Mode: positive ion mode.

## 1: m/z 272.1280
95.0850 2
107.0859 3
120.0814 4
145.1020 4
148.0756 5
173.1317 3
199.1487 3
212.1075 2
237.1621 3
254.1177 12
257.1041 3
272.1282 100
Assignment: Ion formula C16H18NO3+; adduct and structure open. Retention time: 269 s.
Peak formulas, by exact mass: 272.1282 = C16H18NO3+ (precursor); 257.1041 = C15H15NO3+•; 254.1177 = C16H16NO2+ loss of H2O; 212.1075 = C14H14NO+ loss of C2H4O2; 173.1317 = C13H17+ loss of C3HNO3; 148.0756 = C9H10NO+ loss of C7H8O2; 145.1020 = C11H13+ loss of C5H5NO3; 120.0814 = C8H10N+ loss of C8H8O3; 107.0859 = C8H11+ loss of C8H7NO3; 95.0850 = C7H11+ loss of C9H7NO3

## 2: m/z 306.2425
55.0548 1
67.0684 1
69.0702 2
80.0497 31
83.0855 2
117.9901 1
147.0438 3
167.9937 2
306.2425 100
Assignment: Tentative composition C19H32NO2+. Retention time: 265 s.
Peak formulas, by exact mass: 306.2425 = C19H32NO2+ (precursor); 147.0438 = C9H7O2+ loss of C10H25N; 83.0855 = C6H11+; 80.0497 = C5H6N+; 69.0702 = C5H9+; 55.0548 = C4H7+

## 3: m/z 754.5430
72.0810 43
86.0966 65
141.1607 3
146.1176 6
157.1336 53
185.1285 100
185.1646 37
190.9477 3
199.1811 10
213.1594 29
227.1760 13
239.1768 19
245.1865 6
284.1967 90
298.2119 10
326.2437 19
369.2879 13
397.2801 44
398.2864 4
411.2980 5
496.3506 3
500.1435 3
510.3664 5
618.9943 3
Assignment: C38H72N7O8+; most likely C38H71N7O8 as [M+H]+. No structure assigned. Retention time: 281 s.
Peak formulas, by exact mass: 510.3664 = C26H48N5O5+; 411.2980 = C21H39N4O4+; 326.2437 = C17H32N3O3+; 298.2119 = C15H28N3O3+; 284.1967 = C14H26N3O3+; 245.1865 = C12H25N2O3+; 227.1760 = C12H23N2O2+; 213.1594 = C11H21N2O2+; 199.1811 = C11H23N2O+; 185.1646 = C10H21N2O+; 185.1285 = C9H17N2O2+; 157.1336 = C8H17N2O+; 146.1176 = C7H16NO2+; 86.0966 = C5H12N+; 72.0810 = C4H10N+

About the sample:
Sample origin: Mus musculus
MS platform: Q Exactive
Preparation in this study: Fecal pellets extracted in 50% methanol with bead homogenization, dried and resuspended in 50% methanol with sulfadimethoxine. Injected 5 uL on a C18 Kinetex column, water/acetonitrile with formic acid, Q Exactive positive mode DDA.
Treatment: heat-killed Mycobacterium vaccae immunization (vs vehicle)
Social defeat: SD
Time: day -1
Method: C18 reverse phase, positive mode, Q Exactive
Setting: normal light:dark cycle
Material: feces
Latitude and longitude as deposited: 40.10 N, 107.25 W
Strain: C57BL/6N
Dataset: ONR Primary - Stool
Accession: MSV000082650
